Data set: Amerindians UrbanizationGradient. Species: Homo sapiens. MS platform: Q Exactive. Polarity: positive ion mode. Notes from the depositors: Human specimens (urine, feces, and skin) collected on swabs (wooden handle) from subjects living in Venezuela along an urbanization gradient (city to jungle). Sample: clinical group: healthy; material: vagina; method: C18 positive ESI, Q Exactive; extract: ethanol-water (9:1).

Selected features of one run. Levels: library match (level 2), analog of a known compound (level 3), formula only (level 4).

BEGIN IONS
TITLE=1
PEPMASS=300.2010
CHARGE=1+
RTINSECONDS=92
70.0655 3
86.0966 5
87.0442 2
89.0598 100 C4H9O2+ (piece *CCOCCO)
90.0629 2
105.0700 1
107.0703 2
116.0706 6
133.0860 57
134.0894 1
151.0967 2
157.1340 2
177.1123 15
195.1231 3
239.1491 3
251.1248 1
281.1354 1
283.1749 40 C12H27O7+ (loss of NH3)
284.1779 3
END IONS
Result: Hexaethylene glycol, OCCOCCOCCOCCOCCOCCO; C12H26O7, [M+NH4]+. No standard was run. Likely class: Organooxygen compounds. Confidence 0.94.
Chance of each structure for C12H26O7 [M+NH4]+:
- Hexaethylene glycol, OCCOCCOCCOCCOCCOCCO, p=0.94
- none of these, p=0.06

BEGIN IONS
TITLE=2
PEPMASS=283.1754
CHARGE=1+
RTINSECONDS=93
72.0812 1
73.0652 1
84.0810 2
86.0967 3
87.0441 3 C4H7O2+ (loss of C8H20O5)
89.0599 100 C4H9O2+ (loss of C8H18O5)
90.0635 1
95.0494 1
95.0859 1
99.0441 3
105.0699 2
107.0704 3
109.0649 1
129.1022 2
133.0861 40
136.0755 3
162.0916 2
165.0910 2
177.1126 6 C8H17O4+ (loss of C4H10O3)
195.1226 2 C8H19O5+ (loss of C4H8O2)
199.0644 1
225.1101 4
239.1488 2 C10H23O6+ (loss of C2H4O)
243.0539 4
247.1325 2
261.0647 3
265.1406 6
283.1748 4 C12H27O7+ precursor
END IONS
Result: Level 3: C12H26O7 | [M+H]+ | Hexaethylene glycol or isomer | OCCOCCOCCOCCOCCOCCO. (Organooxygen compounds) May be an in-source fragment of 1.

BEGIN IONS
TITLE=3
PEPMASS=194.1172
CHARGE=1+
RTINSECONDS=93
55.0184 6 C3H3O+ (loss of C8H13NO)
56.9654 8
58.0657 12
59.0496 6 C3H7O+ (loss of C8H9NO)
70.0655 12
72.0812 25
86.0968 10
89.0598 7
91.0543 5 C7H7+ (loss of C4H9NO2)
93.0701 7 C7H9+ (loss of C4H7NO2)
95.0496 7 C6H7O+ (loss of C5H9NO)
95.0856 5 C7H11+ (loss of C4H5NO2)
105.0701 90 C8H9+ (loss of C3H7NO2)
106.0731 7
107.0854 8 C8H11+ (loss of C3H5NO2)
109.9590 9
119.0855 6 C9H11+ (loss of C2H5NO2)
131.0859 7 C10H11+ (loss of CH5NO2)
133.1011 6
134.0963 7
135.0441 44 C8H7O2+ (loss of C3H9N)
135.0806 20 C9H11O+ (loss of C2H5NO)
141.0546 6
149.0962 13 C10H13O+ (loss of CH3NO)
170.9732 6
177.0906 6 C11H13O2+ (loss of NH3)
183.0309 5
194.1177 100 C11H16NO2+ precursor
END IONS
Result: The ion is C11H16NO2+. Confidence 0.99.

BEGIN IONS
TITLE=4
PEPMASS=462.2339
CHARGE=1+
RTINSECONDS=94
85.0286 4 C4H5O2+
95.0493 4 C6H7O+
109.0648 4
111.0444 4
119.0853 5 C9H11+
121.0650 4
123.0807 4
135.0807 10 C9H11O+
137.0962 4
144.0810 24
157.1017 4 C12H13+
159.1173 5 C12H15+
161.0969 6 C11H13O+
161.1060 6
165.0910 5 C10H13O2+
175.0758 10 C11H11O2+
175.1118 7 C12H15O+
187.1118 9 C13H15O+
189.0911 5 C12H13O2+
199.1124 6 C14H15O+
201.1269 7 C14H17O+
203.1066 14 C13H15O2+
211.1122 6 C15H15O+
217.1227 8 C14H17O2+
229.1229 8 C15H17O2+
247.1328 40 C15H19O3+
265.1435 100 C15H21O4+ (loss of C6H15NO6)
266.1462 5
END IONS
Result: The ion is C21H36NO10+. Likely class: Prenol lipids. Confidence 0.99.

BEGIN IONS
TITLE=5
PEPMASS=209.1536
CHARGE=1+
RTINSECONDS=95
59.0497 19 C3H7O+ (loss of C10H14O)
71.0495 35 C4H7O+ (loss of C9H14O)
84.9599 52
85.0650 15 C5H9O+ (loss of C8H12O)
93.0700 23 C7H9+ (loss of C6H12O2)
99.0442 45 C5H7O2+ (loss of C8H14)
105.0700 100 C8H9+ (loss of C5H12O2)
106.0732 17
107.0855 21 C8H11+ (loss of C5H10O2)
109.0649 33 C7H9O+ (loss of C6H12O)
121.0648 16 C8H9O+ (loss of C5H12O)
121.1012 22
123.0805 78
131.0858 16 C10H11+ (loss of C3H10O2)
133.1011 34
135.0804 19 C9H11O+ (loss of C4H10O)
143.9969 18
145.1012 14 C11H13+ (loss of C2H8O2)
148.1119 22
149.0599 15
149.0961 25 C10H13O+ (loss of C3H8O)
149.1327 15 C11H17+ (loss of C2H4O2)
151.0756 24 C9H11O2+ (loss of C4H10)
151.1118 54 C10H15O+ (loss of C3H6O)
163.1118 15 C11H15O+ (loss of C2H6O)
177.0546 14
191.1426 17 C13H19O+ (loss of H2O)
209.1544 21 C13H21O2+ precursor
END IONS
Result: Level 4: C13H21O2+.

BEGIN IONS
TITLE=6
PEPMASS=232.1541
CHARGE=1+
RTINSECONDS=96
56.9654 3
71.0495 7 C4H7O+ (loss of C7H15NO3)
72.0811 5
84.0810 3
86.0966 8
93.0701 3
95.0493 4 C6H7O+ (loss of C5H15NO3)
97.0285 2
107.0493 7 C7H7O+ (loss of C4H15NO3)
107.0859 3
109.0650 5 C7H9O+ (loss of C4H13NO3)
111.0807 3
119.0854 4
121.0652 2
125.0602 3
128.1072 3
133.1010 5
137.0601 3
137.0960 4
144.0804 5
151.1115 6 C10H15O+ (loss of CH7NO3)
153.0914 4 C9H13O2+ (loss of C2H9NO2)
161.0963 16 C11H13O+ (loss of H9NO3)
179.1069 100 C11H15O2+ (loss of 2 H2O + NH3)
180.1106 4
186.1493 4 C10H20NO2+ (loss of CH2O2)
197.1175 30 C11H17O3+ (loss of H2O + NH3)
205.0749 3
END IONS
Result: The ion is C11H22NO4+. Confidence 1.00.

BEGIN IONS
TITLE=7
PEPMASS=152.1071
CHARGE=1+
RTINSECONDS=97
56.9653 2
67.0546 1 C5H7+ (loss of C4H7NO)
79.0544 3 C6H7+ (loss of C3H7NO)
81.0701 3 C6H9+ (loss of C3H5NO)
88.0230 1
91.0542 2 C7H7+ (loss of C2H7NO)
93.0700 5 C7H9+ (loss of C2H5NO)
95.0492 11 C6H7O+ (loss of C3H7N)
95.0856 2 C7H11+ (loss of C2H3NO)
105.0700 3 C8H9+ (loss of CH5NO)
107.0856 6 C8H11+ (loss of CH3NO)
109.0526 5 C6H7NO+•
109.0648 12 C7H9O+ (loss of C2H5N)
109.1011 2 C8H13+ (loss of HNCO)
110.0362 2
110.0678 2
111.0441 5
111.0804 3 C7H11O+ (loss of C2H3N)
111.9684 2
118.0462 2
123.0805 5
124.0839 1
125.0598 7
128.0194 2
129.0386 2
135.0804 3 C9H11O+ (loss of NH3)
138.0436 1
152.1071 100 C9H14NO+ precursor
END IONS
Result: Ion C9H14NO+, likely [M+H]+ of C9H13NO; structure open. Confidence 0.93.

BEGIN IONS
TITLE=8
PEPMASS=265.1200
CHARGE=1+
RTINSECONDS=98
83.0606 5 C4H7N2+ (loss of C9H10O4)
84.0446 20 C4H6NO+ (loss of C9H11NO3)
91.0543 15 C7H7+ benzyl/tropylium
101.0710 3
102.0551 1
120.0809 3
129.0659 13 C5H9N2O2+ (loss of C8H8O2)
130.0500 100 C5H8NO3+ (piece *C(CCC(N)=O)C(=O)O)
131.0535 3
136.0758 16 C8H10NO+ (piece *NC(=O)Cc1ccccc1)
147.0765 12 C5H11N2O3+ (piece *NC(CCC(N)=O)C(=O)O)
247.1098 1
248.0916 2
END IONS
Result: Phenylacetylglutamine, NC(=O)CCC(NC(=O)Cc1ccccc1)C(=O)O; C13H16N2O4, [M+H]+. No standard was run. Likely class: Carboxylic acids and derivatives. Confidence 0.96.
Chance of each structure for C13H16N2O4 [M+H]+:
- Phenylacetylglutamine, NC(=O)CCC(NC(=O)Cc1ccccc1)C(=O)O, p=0.96
- none of these, p=0.04

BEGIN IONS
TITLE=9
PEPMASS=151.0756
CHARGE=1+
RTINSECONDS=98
56.9654 8
67.0546 5 C5H7+ (loss of C4H4O2)
73.0652 5
79.0545 8 C6H7+ (loss of C3H4O2)
81.0702 17 C6H9+ (loss of C3H2O2)
88.0234 7
91.0544 13 C7H7+ (loss of C2H4O2)
93.0701 10 C7H9+ (loss of C2H2O2)
95.0494 8 C6H7O+ (loss of C3H4O)
95.0857 15 C7H11+ (loss of C2O2)
100.0244 16
105.0034 8
105.0700 24 C8H9+ (loss of CH2O2)
107.0857 11 C8H11+ (loss of CO2)
109.0649 100 C7H9O+ (loss of C2H2O)
109.1013 7
116.0307 17
117.0383 5
118.0350 6
122.0193 11
123.0448 5 C7H7O2+ (loss of C2H4)
123.0806 43
128.0194 32
133.0652 9 C9H9O+ (loss of H2O)
133.1013 5
134.0601 5
146.0300 6
151.0758 24 C9H11O2+ precursor
END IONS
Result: The ion is C9H11O2+. May be an in-source fragment. Confidence 0.99.

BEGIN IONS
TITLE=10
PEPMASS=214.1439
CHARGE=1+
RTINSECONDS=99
71.0495 43 C4H7O+ (loss of C7H13NO2)
81.0702 45 C6H9+ (loss of C5H11NO3)
83.0494 27 C5H7O+ (loss of C6H13NO2)
85.0650 33 C5H9O+ (loss of C6H11NO2)
91.0544 40 C7H7+ (loss of C4H13NO3)
93.0701 45 C7H9+ (loss of C4H11NO3)
95.0493 50 C6H7O+ (loss of C5H13NO2)
95.0856 51 C7H11+ (loss of C4H9NO3)
99.0441 43 C5H7O2+ (loss of C6H13NO)
107.0492 55 C7H7O+ (loss of C4H13NO2)
107.0856 60 C8H11+ (loss of C3H9NO3)
109.0650 51 C7H9O+ (loss of C4H11NO2)
111.0805 27 C7H11O+ (loss of C4H9NO2)
121.0647 35 C8H9O+ (loss of C3H11NO2)
125.0964 56
127.1118 32 C8H15O+ (loss of C3H5NO2)
135.0805 91 C9H11O+ (loss of C2H9NO2)
140.0471 51 C7H8O3+•
149.0965 49 C10H13O+ (loss of CH7NO2)
153.0912 93 C9H13O2+ (loss of C2H7NO)
155.0704 100 C8H11O3+ (loss of C3H9N)
155.1067 36 C9H15O2+ (loss of C2H5NO)
163.0392 46
167.0701 33
167.1068 26 C10H15O2+ (loss of CH5NO)
177.0917 29
195.1015 47
197.1176 26 C11H17O3+ (loss of NH3)
END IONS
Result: The ion is C11H20NO3+. Confidence 1.00.

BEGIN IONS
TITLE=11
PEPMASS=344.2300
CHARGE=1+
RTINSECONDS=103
70.0655 5
72.0811 5
84.0809 2
86.0966 6
87.0442 3
89.0599 100 C4H9O2+ (piece *CCOCCO)
90.0631 2
99.0444 2
107.0705 2
116.0707 8
123.0442 6 C7H7O2+
129.1022 4
133.0860 65
134.0894 2
147.0443 3
163.0391 2
165.0548 5 C9H9O3+ (loss of C5H25NO5)
177.1123 14 C8H17O4+ (piece *CCOCCOCCOCCO)
181.0496 8
182.0533 2
193.0498 11
217.0400 2
221.1389 2
239.1486 3
259.0741 2
283.1750 3
327.2014 27 C14H31O8+ (loss of NH3)
328.2049 2
END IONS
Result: heptaethylene glycol, OCCOCCOCCOCCOCCOCCOCCO; C14H30O8, [M+NH4]+. No standard was run. Likely class: Organooxygen compounds. Confidence 0.93.
Chance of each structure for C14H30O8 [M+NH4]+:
- heptaethylene glycol, OCCOCCOCCOCCOCCOCCOCCO, p=0.93
- none of these, p=0.07

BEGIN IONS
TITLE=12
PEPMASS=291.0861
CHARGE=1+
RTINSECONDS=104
95.0492 2 C6H7O+ (loss of C9H8O5)
105.0699 2
119.0493 2 C8H7O+ (loss of C7H8O5)
120.0809 1
123.0442 52 C7H7O2+ (loss of C8H8O4)
124.0475 2
127.0390 1
139.0391 100 C7H7O3+ (loss of C8H8O3)
140.0423 3
147.0442 19 C9H7O2+ (loss of C6H8O4)
151.0391 3 C8H7O3+ (loss of C7H8O3)
161.0599 4 C10H9O2+ (loss of C5H6O4)
163.0391 2 C9H7O3+ (loss of C6H8O3)
165.0549 16 C9H9O3+ (loss of C6H6O3)
169.0497 2 C8H9O4+ (loss of C7H6O2)
179.0705 3 C10H11O3+ (loss of C5H4O3)
181.0498 1 C9H9O4+ (loss of C6H6O2)
189.0551 1 C11H9O3+ (loss of C4H6O3)
207.0654 9 C11H11O4+ (loss of C4H4O2)
249.0761 1 C13H13O5+ (loss of C2H2O)
273.0760 1
291.0867 5 C15H15O6+ precursor
END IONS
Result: Neutral formula C15H14O6 ([M+H]+); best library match epicatechin, SMILES Oc1cc(O)c2c(c1)OC(c1ccc(O)c(O)c1)C(O)C2. Alternative with the same formula: 3`,4,4`,5,7-Pentahydroxyflavan (Oc1cc(O)c2c(c1)OC(c1ccc(O)c(O)c1)CC2O). (Phenylpropanoids and polyketides / Flavonoids)

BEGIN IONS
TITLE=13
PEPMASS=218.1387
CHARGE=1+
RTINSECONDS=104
69.0702 3
71.0494 2
72.0812 5
93.0701 3
95.0494 2
95.0856 4 C7H11+ (loss of C3H9NO4)
97.0650 4
97.0761 5
99.0442 29 C5H7O2+ (loss of C5H13NO2)
105.0701 3
119.0857 5 C9H11+ (loss of CH9NO4)
121.0647 5 C8H9O+ (loss of C2H11NO3)
123.0805 9
125.0598 5 C7H9O2+ (loss of C3H11NO2)
127.0754 8 C7H11O2+ (loss of C3H9NO2)
137.0961 8 C9H13O+ (loss of CH7NO3)
141.0910 5 C8H13O2+ (loss of C2H7NO2)
143.0703 5 C7H11O3+ (loss of C3H9NO)
144.0813 8
146.1176 4
147.0807 4
149.0193 3
155.1068 14 C9H15O2+ (loss of CH5NO2)
165.0912 29 C10H13O2+ (loss of 2 H2O + NH3)
177.0503 12
183.1018 100 C10H15O3+ (loss of H2O + NH3)
184.1053 5
195.0609 8
END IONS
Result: Ion C10H20NO4+, likely [M+NH4]+ of C10H16O4; structure open. Confidence 0.96.
Chance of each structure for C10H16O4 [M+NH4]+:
- 6,9-dioxo-decanoic acid, CC(=O)CCC(=O)CCCCC(=O)O, p=0.17
- none of these, p=0.83

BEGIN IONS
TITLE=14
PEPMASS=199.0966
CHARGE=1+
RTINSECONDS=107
71.0495 9 C4H7O+ (loss of C6H8O3)
73.0288 5 C3H5O2+ (loss of C7H10O2)
74.0968 8
79.0545 6 C6H7+ (loss of C4H8O4)
83.0494 5 C5H7O+ (loss of C5H8O3)
93.0700 25 C7H9+ (loss of C3H6O4)
95.0492 95 C6H7O+ (loss of C4H8O3)
97.0649 21 C6H9O+ (loss of C4H6O3)
99.0442 39 C5H7O2+ (loss of C5H8O2)
107.0857 13 C8H11+ (loss of C2H4O4)
109.0648 6 C7H9O+ (loss of C3H6O3)
109.1013 10 C8H13+ (loss of C2H2O4)
111.0805 37 C7H11O+ (loss of C3H4O3)
117.0699 6 C9H9+ (loss of CH6O4)
121.0649 13 C8H9O+ (loss of C2H6O3)
121.1013 8
123.0443 6 C7H7O2+ (loss of C3H8O2)
123.0806 12
127.1117 5 C8H15O+ (loss of C2O3)
135.0805 53 C9H11O+ (loss of CH2O2 + H2O)
139.0754 27 C8H11O2+ (loss of C2H4O2)
140.0473 7
152.0425 11
153.0912 25 C9H13O2+ (loss of CH2O2)
163.0755 49 C10H11O2+ (loss of 2 H2O)
163.1120 6
181.0861 100 C10H13O3+ (loss of H2O)
199.0968 11 C10H15O4+ precursor
END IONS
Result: The ion is C10H15O4+. Confidence 1.00.

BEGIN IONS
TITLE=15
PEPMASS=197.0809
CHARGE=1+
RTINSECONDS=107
55.0184 2
73.0288 29 C3H5O2+ (loss of C7H8O2)
81.0701 1
83.0494 3
93.0700 2
95.0492 2
97.0650 2
99.0443 2
109.0649 2
109.1014 2
110.0363 2
111.0443 2
119.0857 2
125.0598 31 C7H9O2+ (loss of C3H4O2)
133.1012 2
136.1122 2
137.0599 2
137.0963 3
149.0599 2
151.0392 100 C8H7O3+ (loss of C2H6O)
151.0748 5 C9H11O2+ (loss of CH2O2)
151.1117 2
152.0424 2
161.0963 2
179.0705 37 C10H11O3+ (loss of H2O)
179.1054 4
182.0575 7
197.0809 14 C10H13O4+ precursor
END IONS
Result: The ion is C10H13O4+. Likely class: Organooxygen compounds. Confidence 1.00.

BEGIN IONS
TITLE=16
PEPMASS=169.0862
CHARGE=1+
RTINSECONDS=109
56.9653 5
67.0547 5 C5H7+ (loss of C4H6O3)
71.0496 6 C4H7O+ (loss of C5H6O2)
79.0182 5 C5H3O+ (loss of C4H10O2)
79.0545 12 C6H7+ (loss of C3H6O3)
81.0338 3
81.0701 18 C6H9+ (loss of C3H4O3)
88.0232 5
93.0700 3
95.0492 4 C6H7O+ (loss of C3H6O2)
95.0856 58 C7H11+ (loss of C2H2O3)
97.0649 7 C6H9O+ (loss of C3H4O2)
99.0442 25 C5H7O2+ (loss of C4H6O)
105.0700 13 C8H9+ (loss of CH2O2 + H2O)
109.0285 12 C6H5O2+ (loss of C3H8O)
109.0649 17 C7H9O+ (loss of C2H4O2)
111.0442 23 C6H7O2+ (loss of C3H6O)
123.0805 100
124.0838 4
125.0599 15 C7H9O2+ (loss of C2H4O)
126.0312 7
133.0649 4 C9H9O+ (loss of 2 H2O)
141.0547 41 C7H9O3+ (loss of C2H4)
141.0911 30 C8H13O2+ (loss of CO)
146.9965 4
151.0394 3
151.0755 25 C9H11O2+ (loss of H2O)
169.0862 19 C9H13O3+ precursor
END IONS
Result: The ion is C9H13O3+. Confidence 1.00.

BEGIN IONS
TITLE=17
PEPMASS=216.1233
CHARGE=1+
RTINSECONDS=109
69.0703 3
71.0495 2
81.0702 2
84.9599 3
86.0967 3
93.0700 4
95.0492 14 C6H7O+ (loss of C4H11NO3)
97.0649 4 C6H9O+ (loss of C4H9NO3)
99.0442 10 C5H7O2+ (loss of C5H11NO2)
105.0700 2
107.0856 2
111.0805 8 C7H11O+ (loss of C3H7NO3)
121.0650 3
133.0079 2
135.0805 10 C9H11O+ (loss of CH7NO3)
139.0754 12 C8H11O2+ (loss of C2H7NO2)
142.1224 2
143.0704 3
144.0809 4
145.1335 2
153.0911 6 C9H13O2+ (loss of CH5NO2)
155.1072 2
159.1493 2
163.0755 14 C10H11O2+ (loss of 2 H2O + NH3)
179.1071 2
181.0861 100 C10H13O3+ (loss of H2O + NH3)
182.0892 4
199.0966 23 C10H15O4+ (loss of NH3)
END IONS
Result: The ion is C10H18NO4+. Confidence 1.00.

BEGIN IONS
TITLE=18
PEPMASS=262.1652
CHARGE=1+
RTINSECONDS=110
70.0655 14
81.0701 28 C6H9+ (loss of C6H15NO5)
86.0966 15
95.0492 9 C6H7O+ (loss of C6H17NO4)
99.0442 10 C5H7O2+ (loss of C7H17NO3)
101.0599 14 C5H9O2+ (loss of C7H15NO3)
105.0700 10 C8H9+ (loss of C4H15NO5)
116.0707 100
120.0809 89
121.0649 6 C8H9O+ (loss of C4H15NO4)
123.0806 13
129.0547 12 C6H9O3+ (loss of C6H15NO2)
132.1021 7
139.0756 9 C8H11O2+ (loss of C4H13NO3)
149.0965 9 C10H13O+ (loss of C2H11NO4)
151.0757 7 C9H11O2+ (loss of C3H13NO3)
157.0761 12
163.1118 16 C11H15O+ (loss of CH9NO4)
167.1069 33 C10H15O2+ (loss of C2H9NO3)
175.0872 6
179.1067 18 C11H15O2+ (loss of CH9NO3)
181.1223 8 C11H17O2+ (loss of CH7NO3)
191.1067 22 C12H15O2+ (loss of H9NO3)
197.1175 26 C11H17O3+ (loss of CH7NO2)
209.1175 61 C12H17O3+ (loss of 2 H2O + NH3)
227.0935 7
227.1281 31 C12H19O4+ (loss of H2O + NH3)
245.1385 47 C12H21O5+ (loss of NH3)
END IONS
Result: The ion is C12H24NO5+. Confidence 1.00.

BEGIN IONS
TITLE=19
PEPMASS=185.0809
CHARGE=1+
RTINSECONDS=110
70.0654 1
81.0699 1
84.9599 16
93.0700 1
97.0649 1
102.9704 2
107.0857 2
109.0649 3
110.0364 6
111.0442 2 C6H7O2+ (loss of C3H6O2)
121.0650 1
121.1014 1
123.0443 1 C7H7O2+ (loss of C2H6O2)
125.0598 41 C7H9O2+ (loss of C2H4O2)
125.9864 1
126.0630 2
127.0390 1 C6H7O3+ (loss of C3H6O)
139.0389 4 C7H7O3+ (loss of C2H6O)
139.0756 1
143.9970 3
153.0548 100 C8H9O3+ (loss of CH4O)
154.0627 29 C8H10O3+•
155.0687 2
162.0074 2
167.0704 1
167.1073 1
170.0575 7
185.0810 38 C9H13O4+ precursor
END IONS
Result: Level 2: 3,4,5-Trimethoxyphenol | C9H12O4 | [M+H]+ | COc1cc(O)cc(OC)c1OC. Belongs to Benzenoids / Phenols.

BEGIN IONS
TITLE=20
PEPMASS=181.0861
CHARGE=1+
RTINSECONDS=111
56.9653 9
71.0496 8 C4H7O+ (loss of C6H6O2)
79.0545 7 C6H7+ (loss of C4H6O3)
83.0493 6 C5H7O+ (loss of C5H6O2)
91.0543 5 C7H7+ (loss of C3H6O3)
93.0700 22 C7H9+ (loss of C3H4O3)
95.0492 39 C6H7O+ (loss of C4H6O2)
95.0856 5 C7H11+ (loss of C3H2O3)
97.0648 7 C6H9O+ (loss of C4H4O2)
99.0442 35 C5H7O2+ (loss of C5H6O)
105.0700 6 C8H9+ (loss of C2H4O3)
107.0857 16 C8H11+ (loss of C2H2O3)
109.0649 5 C7H9O+ (loss of C3H4O2)
111.0805 13 C7H11O+ (loss of C3H2O2)
117.0699 9 C9H9+ (loss of CH2O2 + H2O)
121.0285 5 C7H5O2+ (loss of C3H8O)
121.0648 20 C8H9O+ (loss of C2H4O2)
121.1013 10
123.0443 5 C7H7O2+ (loss of C3H6O)
123.0805 20
135.0805 57 C9H11O+ (loss of CH2O2)
137.0361 10
139.0755 9 C8H11O2+ (loss of C2H2O)
153.0911 14 C9H13O2+ (loss of CO)
163.0755 100 C10H11O2+ (loss of H2O)
163.1116 5
164.1073 6
181.0860 60 C10H13O3+ precursor
END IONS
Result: The ion is C10H13O3+. Confidence 1.00.

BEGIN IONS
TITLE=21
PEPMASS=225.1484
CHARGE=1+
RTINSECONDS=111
71.0496 5 C4H7O+ (loss of C9H14O2)
81.0701 14 C6H9+ (loss of C7H12O3)
85.0286 93 C4H5O2+ (loss of C9H16O)
95.0492 16 C6H7O+ (loss of C7H14O2)
95.0856 7 C7H11+ (loss of C6H10O3)
97.0649 5 C6H9O+ (loss of C7H12O2)
99.0442 14 C5H7O2+ (loss of C8H14O)
105.0701 6 C8H9+ (loss of C5H12O3)
107.0856 7 C8H11+ (loss of C5H10O3)
109.0649 8 C7H9O+ (loss of C6H12O2)
109.1013 13 C8H13+ (loss of C5H8O3)
111.0805 5 C7H11O+ (loss of C6H10O2)
119.0856 9 C9H11+ (loss of C4H10O3)
121.1013 15
123.0807 13
123.1169 100 C9H15+ (loss of C4H6O3)
125.0598 8 C7H9O2+ (loss of C6H12O)
145.0336 5
147.0805 7 C10H11O+ (loss of C3H10O2)
147.1169 9 C11H15+ (loss of C2H6O3)
149.0963 18 C10H13O+ (loss of C3H8O2)
161.0963 9 C11H13O+ (loss of C2H8O2)
161.1327 4 C12H17+ (loss of CH2O2 + H2O)
179.1068 5 C11H15O2+ (loss of C2H6O)
189.1276 10 C13H17O+ (loss of 2 H2O)
207.1029 6
207.1381 30 C13H19O2+ (loss of H2O)
225.1493 5 C13H21O3+ precursor
END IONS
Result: The ion is C13H21O3+. Confidence 1.00.

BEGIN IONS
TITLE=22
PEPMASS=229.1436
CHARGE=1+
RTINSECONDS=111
71.0495 10 C4H7O+ (loss of C8H14O3)
81.0701 2
86.0966 1
93.0700 7 C7H9+ (loss of C5H12O4)
95.0492 66 C6H7O+ (loss of C6H14O3)
95.0856 5 C7H11+ (loss of C5H10O4)
96.0525 2
99.0441 100 C5H7O2+ (loss of C7H14O2)
99.0804 2
100.0474 2
105.0699 2
107.0856 4
109.0649 26 C7H9O+ (loss of C5H12O3)
109.1012 3
111.0805 4 C7H11O+ (loss of C5H10O3)
123.0805 3
129.1023 1
133.1013 9
135.0805 24 C9H11O+ (loss of C3H10O3)
151.1119 14 C10H15O+ (loss of C2H6O3)
153.0911 26 C9H13O2+ (loss of C3H8O2)
154.0947 1
165.0914 1
169.1225 31 C10H17O2+ (loss of C2H4O2)
170.1260 1
175.1118 6 C12H15O+ (loss of 3 H2O)
193.1225 6 C12H17O2+ (loss of 2 H2O)
211.1330 9 C12H19O3+ (loss of H2O)
END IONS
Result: Ion C12H21O4+, likely [M+H]+ of C12H20O4; structure open. Confidence 0.97.
